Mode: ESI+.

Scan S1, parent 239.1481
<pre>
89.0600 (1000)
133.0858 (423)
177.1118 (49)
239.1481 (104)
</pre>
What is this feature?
Ion formula C10H23O6+; adduct and structure open. Class: Organooxygen compounds. Possibly formed in the source. Confidence 1.00. Eluted at 2.7 min.
Assigned peaks: 239.1481 precursor | 177.1118 C8H17O4+ | 89.0600 C4H9O2+

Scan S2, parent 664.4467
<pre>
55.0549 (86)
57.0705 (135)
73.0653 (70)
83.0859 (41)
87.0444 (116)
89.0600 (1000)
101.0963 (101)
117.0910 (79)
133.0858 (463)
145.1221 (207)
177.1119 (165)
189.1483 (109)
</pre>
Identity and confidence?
Ion C30H66NO14+, likely [M+NH4]+ of C30H62O14; structure open. Class: Organooxygen compounds. Confidence 0.98. Eluted at 2.5 min.
Assigned peaks: 189.1483 C10H21O3+ | 177.1119 C8H17O4+ | 145.1221 C8H17O2+ | 117.0910 C6H13O2+ | 101.0963 C6H13O+ | 89.0600 C4H9O2+ | 87.0444 C4H7O2+ | 83.0859 C6H11+ | 73.0653 C4H9O+ | 57.0705 C4H9+ | 55.0549 C4H7+
Chance of each structure for C30H62O14 [M+NH4]+: 0.19 CCCCOCCOCCOCCOCCOCCOCCOCCOCCOCCOCCOCCOCCOCCO (in silico) | 0.05 CC(C)COCCOCCOCCOCCOCCOCCOCCOCCOCCOCCOCCOCCOCCO | 0.76 none of these

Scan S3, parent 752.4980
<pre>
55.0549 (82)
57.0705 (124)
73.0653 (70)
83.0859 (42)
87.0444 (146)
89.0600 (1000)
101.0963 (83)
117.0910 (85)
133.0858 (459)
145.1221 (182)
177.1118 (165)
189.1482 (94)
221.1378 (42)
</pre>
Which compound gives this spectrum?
Ion C34H74NO16+, likely [M+NH4]+ of C34H70O16; structure open. Class: Organooxygen compounds. Confidence 0.94. Eluted at 2.5 min.
Assigned peaks: 221.1378 C10H21O5+ | 189.1482 C10H21O3+ | 177.1118 C8H17O4+ | 145.1221 C8H17O2+ | 117.0910 C6H13O2+ | 101.0963 C6H13O+ | 89.0600 C4H9O2+ | 87.0444 C4H7O2+ | 83.0859 C6H11+ | 73.0653 C4H9O+ | 57.0705 C4H9+ | 55.0549 C4H7+
Chance of each structure for C34H70O16 [M+NH4]+: 0.48 CCCCOCCOCCOCCOCCOCCOCCOCCOCCOCCOCCOCCOCCOCCOCCOCCO | 0.05 CC(C)COCCOCCOCCOCCOCCOCCOCCOCCOCCOCCOCCOCCOCCOCCOCCO | 0.47 none of these

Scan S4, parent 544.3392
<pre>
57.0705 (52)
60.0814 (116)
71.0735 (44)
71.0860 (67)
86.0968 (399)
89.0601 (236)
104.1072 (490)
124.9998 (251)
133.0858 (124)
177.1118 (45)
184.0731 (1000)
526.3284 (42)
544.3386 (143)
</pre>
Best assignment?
Level 3: LPC 20:4 | C28H50NO7P | [M+H]+. Eluted at 2.8 min.
Assigned peaks: 544.3386 precursor | 526.3284 C28H49NO6P+ | 184.0731 C5H15NO4P+ | 124.9998 C2H6O4P+ | 104.1072 C5H14NO+ | 86.0968 C5H12N+ | 71.0860 C5H11+ | 60.0814 C3H10N+ | 57.0705 C4H9+

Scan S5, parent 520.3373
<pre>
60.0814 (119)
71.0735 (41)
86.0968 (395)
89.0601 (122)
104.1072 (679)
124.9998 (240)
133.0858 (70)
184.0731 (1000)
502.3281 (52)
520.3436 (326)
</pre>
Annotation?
Level 3: LPC 18:2 | C26H50NO7P | [M+H]+. Eluted at 2.8 min.
Assigned peaks: 520.3436 precursor | 502.3281 C26H49NO6P+ | 184.0731 C5H15NO4P+ | 124.9998 C2H6O4P+ | 104.1072 C5H14NO+ | 86.0968 C5H12N+ | 60.0814 C3H10N+

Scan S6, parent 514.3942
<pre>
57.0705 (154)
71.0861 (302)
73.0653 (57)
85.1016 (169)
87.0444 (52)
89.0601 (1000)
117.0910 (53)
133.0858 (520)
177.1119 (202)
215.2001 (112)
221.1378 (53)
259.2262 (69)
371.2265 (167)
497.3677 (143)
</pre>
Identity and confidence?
Ion C25H56NO9+, likely [M+NH4]+ of C25H52O9; structure open. Confidence 0.94. Eluted at 2.8 min.
Assigned peaks: 497.3677 C25H53O9+ | 371.2265 C16H35O9+ | 259.2262 C15H31O3+ | 221.1378 C10H21O5+ | 215.2001 C13H27O2+ | 177.1119 C8H17O4+ | 117.0910 C6H13O2+ | 89.0601 C4H9O2+ | 87.0444 C4H7O2+ | 85.1016 C6H13+ | 73.0653 C4H9O+ | 71.0861 C5H11+ | 57.0705 C4H9+
Chance of each structure for C25H52O9 [M+NH4]+: 0.46 CCCCCCCCCOCCOCCOCCOCCOCCOCCOCCOCCO | 0.03 CC(C)CCCCCCOCCOCCOCCOCCOCCOCCOCCOCCO (in silico) | 0.51 none of these

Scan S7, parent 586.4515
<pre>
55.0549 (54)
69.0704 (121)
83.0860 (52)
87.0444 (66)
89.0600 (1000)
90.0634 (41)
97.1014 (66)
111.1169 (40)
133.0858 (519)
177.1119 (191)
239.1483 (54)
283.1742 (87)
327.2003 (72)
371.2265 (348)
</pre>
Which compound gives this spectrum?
Ion C29H64NO10+, likely [M+NH4]+ of C29H60O10; structure open. Confidence 0.82. Eluted at 2.8 min.
Assigned peaks: 371.2265 C16H35O9+ | 327.2003 C14H31O8+ | 283.1742 C12H27O7+ | 239.1483 C10H23O6+ | 177.1119 C8H17O4+ | 111.1169 C8H15+ | 97.1014 C7H13+ | 89.0600 C4H9O2+ | 87.0444 C4H7O2+ | 83.0860 C6H11+ | 69.0704 C5H9+ | 55.0549 C4H7+

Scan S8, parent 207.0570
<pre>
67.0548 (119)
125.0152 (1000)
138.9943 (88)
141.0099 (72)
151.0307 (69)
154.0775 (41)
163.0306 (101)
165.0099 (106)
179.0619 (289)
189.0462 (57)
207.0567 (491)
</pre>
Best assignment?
Ion formula C12H12ClO+; adduct and structure open. Confidence 0.99. Eluted at 2.5 min.
Assigned peaks: 207.0567 precursor | 189.0462 C12H10Cl+ | 179.0619 C11H12Cl+ | 165.0099 C9H6ClO+ | 163.0306 C10H8Cl+ | 151.0307 C9H8Cl+ | 141.0099 C7H6ClO+ | 138.9943 C7H4ClO+ | 125.0152 C7H6Cl+ | 67.0548 C5H7+
Chance of each structure: 0.22 2-(2-chlorophenyl)-2-hydroxycyclohexan-1-one, O=C1CCCCC1(O)c1ccccc1Cl as [M+H-H2O]+ | 0.04 2-(4-chlorophenyl)cyclohex-2-en-1-one, O=C1CCCC=C1c1ccc(Cl)cc1 as [M+H]+ | 0.04 2-[(2-chlorophenyl)methylidene]cyclopentan-1-one, O=C1CCCC1=Cc1ccccc1Cl as [M+H]+ | 0.70 none of these

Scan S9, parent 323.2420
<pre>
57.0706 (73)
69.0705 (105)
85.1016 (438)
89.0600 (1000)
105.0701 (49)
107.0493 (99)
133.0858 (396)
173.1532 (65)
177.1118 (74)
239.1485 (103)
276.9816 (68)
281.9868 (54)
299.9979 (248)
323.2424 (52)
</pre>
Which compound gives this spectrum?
Ion C16H35O6+, likely [M+H]+ of C16H34O6; structure open. Class: Organooxygen compounds. Confidence 0.95. Eluted at 2.6 min.
Assigned peaks: 323.2424 precursor | 239.1485 C10H23O6+ | 177.1118 C8H17O4+ | 173.1532 C10H21O2+ | 107.0493 C7H7O+ | 105.0701 C8H9+ | 89.0600 C4H9O2+ | 85.1016 C6H13+ | 69.0705 C5H9+ | 57.0706 C4H9+
Chance of each structure for C16H34O6 [M+H]+: 0.30 2-[2-[2-[2-(2-hexoxyethoxy)ethoxy]ethoxy]ethoxy]ethanol, CCCCCCOCCOCCOCCOCCOCCO | 0.13 CC(C)CCCOCCOCCOCCOCCOCCO | 0.10 CCC(C)CCOCCOCCOCCOCCOCCO | 0.47 none of these

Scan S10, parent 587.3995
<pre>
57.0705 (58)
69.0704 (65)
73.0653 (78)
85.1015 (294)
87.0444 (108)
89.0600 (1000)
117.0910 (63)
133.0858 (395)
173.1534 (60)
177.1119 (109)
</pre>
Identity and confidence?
Ion formula C28H59O12+; adduct and structure open. Class: Organooxygen compounds. Confidence 0.96. Eluted at 2.6 min.
Assigned peaks: 177.1119 C8H17O4+ | 173.1534 C10H21O2+ | 117.0910 C6H13O2+ | 89.0600 C4H9O2+ | 87.0444 C4H7O2+ | 85.1015 C6H13+ | 73.0653 C4H9O+ | 69.0704 C5H9+ | 57.0705 C4H9+

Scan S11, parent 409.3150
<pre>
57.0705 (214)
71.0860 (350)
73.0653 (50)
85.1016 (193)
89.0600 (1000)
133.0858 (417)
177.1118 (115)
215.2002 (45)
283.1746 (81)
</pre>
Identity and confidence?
Ion C21H45O7+, likely [M+H]+ of C21H44O7; structure open. Class: Organooxygen compounds. Confidence 0.95. Eluted at 2.8 min.
Assigned peaks: 283.1746 C12H27O7+ | 215.2002 C13H27O2+ | 177.1118 C8H17O4+ | 89.0600 C4H9O2+ | 85.1016 C6H13+ | 73.0653 C4H9O+ | 71.0860 C5H11+ | 57.0705 C4H9+
Chance of each structure for C21H44O7 [M+H]+: 0.49 CCCCCCCCCOCCOCCOCCOCCOCCOCCO | 0.51 none of these

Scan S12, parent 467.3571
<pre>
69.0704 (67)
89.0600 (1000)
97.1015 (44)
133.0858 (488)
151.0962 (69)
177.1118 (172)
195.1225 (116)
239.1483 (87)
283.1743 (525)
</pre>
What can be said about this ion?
Ion C24H51O8+, likely [M+H]+ of C24H50O8; structure open. Confidence 0.94. Eluted at 2.6 min.
Assigned peaks: 283.1743 C12H27O7+ | 239.1483 C10H23O6+ | 195.1225 C8H19O5+ | 177.1118 C8H17O4+ | 151.0962 C6H15O4+ | 97.1015 C7H13+ | 89.0600 C4H9O2+ | 69.0704 C5H9+
Chance of each structure for C24H50O8 [M+H]+: 0.27 OCCCCCCCCCCCCOCCOCCOCCOCCOCCOCCO | 0.06 CCCCCCCCCCC(O)COCCOCCOCCOCCOCCOCCO | 0.06 CCCCCCCCCCCC(O)OCCOCCOCCOCCOCCOCCO (in silico) | 0.61 none of these

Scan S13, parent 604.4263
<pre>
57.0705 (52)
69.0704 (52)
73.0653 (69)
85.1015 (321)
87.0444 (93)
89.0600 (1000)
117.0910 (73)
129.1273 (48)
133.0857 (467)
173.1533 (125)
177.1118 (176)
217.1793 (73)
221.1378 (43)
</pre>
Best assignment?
Ion C28H62NO12+, likely [M+NH4]+ of C28H58O12; structure open. Class: Organooxygen compounds. Confidence 0.99. Eluted at 2.6 min.
Assigned peaks: 221.1378 C10H21O5+ | 217.1793 C12H25O3+ | 177.1118 C8H17O4+ | 173.1533 C10H21O2+ | 129.1273 C8H17O+ | 117.0910 C6H13O2+ | 89.0600 C4H9O2+ | 87.0444 C4H7O2+ | 85.1015 C6H13+ | 73.0653 C4H9O+ | 69.0704 C5H9+ | 57.0705 C4H9+
Chance of each structure for C28H58O12 [M+NH4]+: 0.49 CCCCCCOCCOCCOCCOCCOCCOCCOCCOCCOCCOCCOCCO | 0.04 CCC(C)CCOCCOCCOCCOCCOCCOCCOCCOCCOCCOCCOCCO (in silico) | 0.47 none of these

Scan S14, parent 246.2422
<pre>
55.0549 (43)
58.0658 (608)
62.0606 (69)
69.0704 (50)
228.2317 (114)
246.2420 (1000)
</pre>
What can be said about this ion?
Ion formula C14H32NO2+; adduct and structure open. Confidence 1.00. Eluted at 2.5 min.
Assigned peaks: 246.2420 precursor | 228.2317 C14H30NO+ | 69.0704 C5H9+ | 62.0606 C2H8NO+ | 58.0658 C3H8N+ | 55.0549 C4H7+

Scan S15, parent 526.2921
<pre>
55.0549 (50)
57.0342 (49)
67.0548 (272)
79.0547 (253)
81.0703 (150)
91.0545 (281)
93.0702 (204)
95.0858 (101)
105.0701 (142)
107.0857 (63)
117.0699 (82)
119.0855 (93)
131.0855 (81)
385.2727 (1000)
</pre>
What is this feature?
[M+H]+ of LPE 22:6, C27H44NO7P (rule-based lipid annotation). Eluted at 2.8 min.
Assigned peaks: 131.0855 C10H11+ | 119.0855 C9H11+ | 117.0699 C9H9+ | 107.0857 C8H11+ | 105.0701 C8H9+ | 95.0858 C7H11+ | 93.0702 C7H9+ | 91.0545 C7H7+ | 81.0703 C6H9+ | 79.0547 C6H7+ | 67.0548 C5H7+ | 57.0342 C3H5O+ | 55.0549 C4H7+

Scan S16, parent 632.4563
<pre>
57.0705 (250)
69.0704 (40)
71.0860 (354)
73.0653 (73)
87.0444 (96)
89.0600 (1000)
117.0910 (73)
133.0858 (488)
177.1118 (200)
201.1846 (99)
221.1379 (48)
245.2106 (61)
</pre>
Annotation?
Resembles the [M+NH4]+ spectrum of Polidocanol (CCCCCCCCCCCCOCCOCCOCCOCCOCCOCCOCCOCCOCCO, m/z 600.4681); the precursor differs by +O2. Formula C30H62O12, [M+NH4]+. Suggests two more oxygens. The link is tentative. Eluted at 2.7 min.
Assigned peaks: 245.2106 C14H29O3+ | 221.1379 C10H21O5+ | 201.1846 C12H25O2+ | 177.1118 C8H17O4+ | 117.0910 C6H13O2+ | 89.0600 C4H9O2+ | 87.0444 C4H7O2+ | 73.0653 C4H9O+ | 71.0860 C5H11+ | 69.0704 C5H9+ | 57.0705 C4H9+

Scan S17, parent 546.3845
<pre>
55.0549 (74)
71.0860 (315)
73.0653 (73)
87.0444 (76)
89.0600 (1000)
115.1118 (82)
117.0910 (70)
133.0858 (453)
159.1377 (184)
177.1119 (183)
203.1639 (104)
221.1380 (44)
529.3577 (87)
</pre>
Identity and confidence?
Ion C25H56NO11+, likely [M+NH4]+ of C25H52O11; structure open. Class: Organooxygen compounds. Confidence 0.99. Eluted at 2.5 min.
Assigned peaks: 529.3577 C25H53O11+ | 221.1380 C10H21O5+ | 203.1639 C11H23O3+ | 177.1119 C8H17O4+ | 159.1377 C9H19O2+ | 117.0910 C6H13O2+ | 115.1118 C7H15O+ | 89.0600 C4H9O2+ | 87.0444 C4H7O2+ | 73.0653 C4H9O+ | 71.0860 C5H11+ | 55.0549 C4H7+
Chance of each structure for C25H52O11 [M+NH4]+: 0.22 CCCCCOCCOCCOCCOCCOCCOCCOCCOCCOCCOCCO | 0.19 CC(C)CCOCCOCCOCCOCCOCCOCCOCCOCCOCCOCCO | 0.17 CCC(C)COCCOCCOCCOCCOCCOCCOCCOCCOCCOCCO | 0.42 none of these

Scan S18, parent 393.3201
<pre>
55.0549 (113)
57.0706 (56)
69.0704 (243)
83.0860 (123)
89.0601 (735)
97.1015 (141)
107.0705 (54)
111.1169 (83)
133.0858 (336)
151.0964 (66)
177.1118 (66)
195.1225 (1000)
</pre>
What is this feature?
Ion C21H45O6+, likely [M+H]+ of C21H44O6; structure open. Confidence 0.99. Eluted at 2.8 min.
Assigned peaks: 195.1225 C8H19O5+ | 151.0964 C6H15O4+ | 111.1169 C8H15+ | 107.0705 C4H11O3+ | 97.1015 C7H13+ | 83.0860 C6H11+ | 69.0704 C5H9+ | 57.0706 C4H9+ | 55.0549 C4H7+

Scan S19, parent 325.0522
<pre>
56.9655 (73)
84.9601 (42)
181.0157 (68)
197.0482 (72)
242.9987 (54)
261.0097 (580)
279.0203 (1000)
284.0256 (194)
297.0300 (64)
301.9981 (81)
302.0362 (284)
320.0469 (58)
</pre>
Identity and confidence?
Unassigned. Eluted at 2.4 min.

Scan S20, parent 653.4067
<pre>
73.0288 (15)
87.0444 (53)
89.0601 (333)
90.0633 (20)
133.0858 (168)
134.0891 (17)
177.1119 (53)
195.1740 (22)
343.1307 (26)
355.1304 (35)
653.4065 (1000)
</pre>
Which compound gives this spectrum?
Ion C30H62NaO13+, likely [M+Na]+ of C30H62O13; structure open. Class: Organooxygen compounds. This ion alone may not settle the call. Confidence 0.92. Eluted at 2.6 min.
Assigned peaks: 653.4065 precursor | 195.1740 C13H23O+ | 177.1119 C8H17O4+ | 89.0601 C4H9O2+ | 87.0444 C4H7O2+ | 73.0288 C3H5O2+

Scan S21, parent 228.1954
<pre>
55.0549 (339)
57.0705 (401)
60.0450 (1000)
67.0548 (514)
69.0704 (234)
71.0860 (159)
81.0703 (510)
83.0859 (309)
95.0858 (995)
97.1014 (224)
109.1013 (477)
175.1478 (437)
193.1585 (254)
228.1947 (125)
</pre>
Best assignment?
Ion formula C13H26NO2+; adduct and structure open. Confidence 0.96. Eluted at 2.6 min.
Assigned peaks: 228.1947 precursor | 193.1585 C13H21O+ | 175.1478 C13H19+ | 109.1013 C8H13+ | 97.1014 C7H13+ | 95.0858 C7H11+ | 83.0859 C6H11+ | 81.0703 C6H9+ | 71.0860 C5H11+ | 69.0704 C5H9+ | 67.0548 C5H7+ | 60.0450 C2H6NO+ | 57.0705 C4H9+ | 55.0549 C4H7+

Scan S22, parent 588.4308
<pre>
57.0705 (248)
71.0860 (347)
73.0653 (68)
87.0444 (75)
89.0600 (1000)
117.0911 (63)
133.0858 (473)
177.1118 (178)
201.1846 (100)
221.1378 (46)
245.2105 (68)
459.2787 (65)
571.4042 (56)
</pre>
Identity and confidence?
Ion C28H62NO11+, likely [M+NH4]+ of C28H58O11; structure open. Class: Organooxygen compounds. Confidence 0.98. Eluted at 2.7 min.
Assigned peaks: 571.4042 C28H59O11+ | 459.2787 C20H43O11+ | 245.2105 C14H29O3+ | 221.1378 C10H21O5+ | 201.1846 C12H25O2+ | 177.1118 C8H17O4+ | 117.0911 C6H13O2+ | 89.0600 C4H9O2+ | 87.0444 C4H7O2+ | 73.0653 C4H9O+ | 71.0860 C5H11+ | 57.0705 C4H9+
Chance of each structure for C28H58O11 [M+NH4]+: 0.50 CCCCCCCCOCCOCCOCCOCCOCCOCCOCCOCCOCCOCCO | 0.06 CCCCC(CC)COCCOCCOCCOCCOCCOCCOCCOCCOCCOCCO | 0.44 none of these

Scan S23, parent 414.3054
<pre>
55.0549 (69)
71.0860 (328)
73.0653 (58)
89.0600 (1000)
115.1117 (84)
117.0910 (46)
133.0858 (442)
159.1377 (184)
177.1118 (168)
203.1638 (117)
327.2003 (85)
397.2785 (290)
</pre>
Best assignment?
Ion C19H44NO8+, likely [M+NH4]+ of C19H40O8; structure open. Confidence 0.95. Eluted at 2.5 min.
Assigned peaks: 397.2785 C19H41O8+ | 327.2003 C14H31O8+ | 203.1638 C11H23O3+ | 177.1118 C8H17O4+ | 159.1377 C9H19O2+ | 117.0910 C6H13O2+ | 115.1117 C7H15O+ | 89.0600 C4H9O2+ | 73.0653 C4H9O+ | 71.0860 C5H11+ | 55.0549 C4H7+
Chance of each structure for C19H40O8 [M+NH4]+: 0.09 CCCCOCC(C)OCCOCCOCCOCCOCCOCCO (in silico) | 0.07 CCCCOCCCOCCOCCOCCOCCOCCOCCO (in silico) | 0.84 none of these

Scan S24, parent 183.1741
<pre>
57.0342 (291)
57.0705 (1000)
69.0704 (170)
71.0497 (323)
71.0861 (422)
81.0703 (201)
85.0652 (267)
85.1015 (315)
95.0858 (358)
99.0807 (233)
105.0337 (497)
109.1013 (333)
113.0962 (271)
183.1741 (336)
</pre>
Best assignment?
Ion formula C12H23O+; adduct and structure open. Confidence 0.98. Eluted at 2.7 min.
Assigned peaks: 183.1741 precursor | 113.0962 C7H13O+ | 109.1013 C8H13+ | 99.0807 C6H11O+ | 95.0858 C7H11+ | 85.1015 C6H13+ | 85.0652 C5H9O+ | 81.0703 C6H9+ | 71.0861 C5H11+ | 71.0497 C4H7O+ | 69.0704 C5H9+ | 57.0705 C4H9+ | 57.0342 C3H5O+

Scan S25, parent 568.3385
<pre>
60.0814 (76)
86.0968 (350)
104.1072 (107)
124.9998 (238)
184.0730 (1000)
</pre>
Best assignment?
Level 3: LPC 22:6 | C30H50NO7P | [M+H]+. Eluted at 2.8 min.
Assigned peaks: 184.0730 C5H15NO4P+ | 124.9998 C2H6O4P+ | 104.1072 C5H14NO+ | 86.0968 C5H12N+ | 60.0814 C3H10N+

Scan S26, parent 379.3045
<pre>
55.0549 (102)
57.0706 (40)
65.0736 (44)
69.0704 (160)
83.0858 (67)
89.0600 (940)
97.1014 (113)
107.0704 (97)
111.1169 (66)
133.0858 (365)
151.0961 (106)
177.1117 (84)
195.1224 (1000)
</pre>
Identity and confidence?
Ion C20H43O6+, likely [M+H]+ of C20H42O6; structure open. Confidence 0.99. Eluted at 2.7 min.
Assigned peaks: 195.1224 C8H19O5+ | 177.1117 C8H17O4+ | 151.0961 C6H15O4+ | 111.1169 C8H15+ | 107.0704 C4H11O3+ | 97.1014 C7H13+ | 89.0600 C4H9O2+ | 83.0858 C6H11+ | 69.0704 C5H9+ | 57.0706 C4H9+ | 55.0549 C4H7+
Chance of each structure for C20H42O6 [M+H]+: 0.24 OCCCCCCCCCCCCOCCOCCOCCOCCO | 0.76 none of these

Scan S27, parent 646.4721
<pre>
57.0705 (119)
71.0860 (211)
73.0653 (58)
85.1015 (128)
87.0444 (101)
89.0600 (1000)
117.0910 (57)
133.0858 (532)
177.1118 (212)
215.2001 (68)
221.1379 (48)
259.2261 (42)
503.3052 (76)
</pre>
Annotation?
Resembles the [M+NH4]+ spectrum of Polidocanol (CCCCCCCCCCCCOCCOCCOCCOCCOCCOCCOCCOCCOCCO, m/z 600.4681); the precursor differs by +CH2O2. Likely C31H64O12, observed as [M+NH4]+. The link is tentative. Eluted at 2.8 min.
Assigned peaks: 259.2261 C15H31O3+ | 221.1379 C10H21O5+ | 215.2001 C13H27O2+ | 177.1118 C8H17O4+ | 117.0910 C6H13O2+ | 89.0600 C4H9O2+ | 87.0444 C4H7O2+ | 85.1015 C6H13+ | 73.0653 C4H9O+ | 71.0860 C5H11+ | 57.0705 C4H9+

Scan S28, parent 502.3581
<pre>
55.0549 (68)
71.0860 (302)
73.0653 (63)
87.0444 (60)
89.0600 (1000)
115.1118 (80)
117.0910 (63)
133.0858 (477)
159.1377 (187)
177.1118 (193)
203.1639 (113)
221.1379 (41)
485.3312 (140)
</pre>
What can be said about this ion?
Ion C23H52NO10+, likely [M+NH4]+ of C23H48O10; structure open. Confidence 0.99. Eluted at 2.5 min.
Assigned peaks: 485.3312 C23H49O10+ | 221.1379 C10H21O5+ | 203.1639 C11H23O3+ | 177.1118 C8H17O4+ | 159.1377 C9H19O2+ | 117.0910 C6H13O2+ | 115.1118 C7H15O+ | 89.0600 C4H9O2+ | 87.0444 C4H7O2+ | 73.0653 C4H9O+ | 71.0860 C5H11+ | 55.0549 C4H7+
Chance of each structure for C23H48O10 [M+NH4]+: 0.34 CCCCCOCCOCCOCCOCCOCCOCCOCCOCCOCCO | 0.15 CC(C)CCOCCOCCOCCOCCOCCOCCOCCOCCOCCO | 0.11 CCC(C)COCCOCCOCCOCCOCCOCCOCCOCCOCCO | 0.40 none of these

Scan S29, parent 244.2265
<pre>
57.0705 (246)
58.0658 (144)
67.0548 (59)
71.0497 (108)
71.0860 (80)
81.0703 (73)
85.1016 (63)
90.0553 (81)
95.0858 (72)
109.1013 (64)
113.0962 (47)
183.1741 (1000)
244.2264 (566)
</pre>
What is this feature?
Ion C14H30NO2+, likely [M+H]+ of C14H29NO2; structure open. Confidence 0.98. Eluted at 2.7 min.
Assigned peaks: 244.2264 precursor | 183.1741 C12H23O+ | 113.0962 C7H13O+ | 109.1013 C8H13+ | 95.0858 C7H11+ | 90.0553 C3H8NO2+ | 85.1016 C6H13+ | 81.0703 C6H9+ | 71.0860 C5H11+ | 71.0497 C4H7O+ | 67.0548 C5H7+ | 58.0658 C3H8N+ | 57.0705 C4H9+

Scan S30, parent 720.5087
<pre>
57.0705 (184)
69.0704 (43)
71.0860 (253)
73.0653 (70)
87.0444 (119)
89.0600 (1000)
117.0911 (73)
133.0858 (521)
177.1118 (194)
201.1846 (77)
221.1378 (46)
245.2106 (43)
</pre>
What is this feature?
Ion C34H74NO14+, likely [M+NH4]+ of C34H70O14; structure open. Class: Organooxygen compounds. Confidence 0.93. Eluted at 2.7 min.
Assigned peaks: 245.2106 C14H29O3+ | 221.1378 C10H21O5+ | 201.1846 C12H25O2+ | 177.1118 C8H17O4+ | 117.0911 C6H13O2+ | 89.0600 C4H9O2+ | 87.0444 C4H7O2+ | 73.0653 C4H9O+ | 71.0860 C5H11+ | 69.0704 C5H9+ | 57.0705 C4H9+
Chance of each structure for C34H70O14 [M+NH4]+: 0.43 CCCCCCCCOCCOCCOCCOCCOCCOCCOCCOCCOCCOCCOCCOCCOCCO | 0.57 none of these

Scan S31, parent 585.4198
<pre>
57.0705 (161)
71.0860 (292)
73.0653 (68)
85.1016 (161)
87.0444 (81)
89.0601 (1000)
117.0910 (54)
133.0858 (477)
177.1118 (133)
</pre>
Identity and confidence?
Ion formula C29H61O11+; adduct and structure open. Class: Organooxygen compounds. Confidence 0.99. Eluted at 2.8 min.
Assigned peaks: 177.1118 C8H17O4+ | 117.0910 C6H13O2+ | 89.0601 C4H9O2+ | 87.0444 C4H7O2+ | 85.1016 C6H13+ | 73.0653 C4H9O+ | 71.0860 C5H11+ | 57.0705 C4H9+

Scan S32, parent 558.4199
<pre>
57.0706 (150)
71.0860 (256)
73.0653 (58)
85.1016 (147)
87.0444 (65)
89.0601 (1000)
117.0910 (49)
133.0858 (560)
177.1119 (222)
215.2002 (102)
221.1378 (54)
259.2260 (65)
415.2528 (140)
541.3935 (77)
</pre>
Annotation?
Level 3: related to the [M+NH4]+ ion of Polidocanol, CCCCCCCCCCCCOCCOCCOCCOCCOCCOCCOCCOCCOCCO, with -C3H6 (-42.0470 Da). Likely C27H56O10, observed as [M+NH4]+. Likely change: C3H6 fewer (shorter chain). Eluted at 2.8 min.
Assigned peaks: 541.3935 C27H57O10+ | 415.2528 C18H39O10+ | 259.2260 C15H31O3+ | 221.1378 C10H21O5+ | 215.2002 C13H27O2+ | 177.1119 C8H17O4+ | 117.0910 C6H13O2+ | 89.0601 C4H9O2+ | 87.0444 C4H7O2+ | 85.1016 C6H13+ | 73.0653 C4H9O+ | 71.0860 C5H11+ | 57.0706 C4H9+

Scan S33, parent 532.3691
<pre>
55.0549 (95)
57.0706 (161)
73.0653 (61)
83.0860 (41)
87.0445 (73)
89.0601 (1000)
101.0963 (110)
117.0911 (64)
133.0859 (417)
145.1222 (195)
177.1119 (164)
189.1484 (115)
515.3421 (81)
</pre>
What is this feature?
Ion C24H54NO11+, likely [M+NH4]+ of C24H50O11; structure open. Class: Organooxygen compounds. Confidence 0.92. Eluted at 2.4 min.
Assigned peaks: 515.3421 C24H51O11+ | 189.1484 C10H21O3+ | 177.1119 C8H17O4+ | 145.1222 C8H17O2+ | 117.0911 C6H13O2+ | 101.0963 C6H13O+ | 89.0601 C4H9O2+ | 87.0445 C4H7O2+ | 83.0860 C6H11+ | 73.0653 C4H9O+ | 57.0706 C4H9+ | 55.0549 C4H7+
Chance of each structure for C24H50O11 [M+NH4]+: 0.08 CC(CO)OCC(C)OCC(C)OCC(C)OCCOCCOCCOCCOCCOCCO (in silico) | 0.08 CCCCOCCOCCOCCOCCOCCOCCOCCOCCOCCOCCO | 0.04 CCC(C)OCCOCCOCCOCCOCCOCCOCCOCCOCCOCCO | 0.80 none of these

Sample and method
Mass spectrometer: q-exactive plus
Run type: pooled QC
Dataset: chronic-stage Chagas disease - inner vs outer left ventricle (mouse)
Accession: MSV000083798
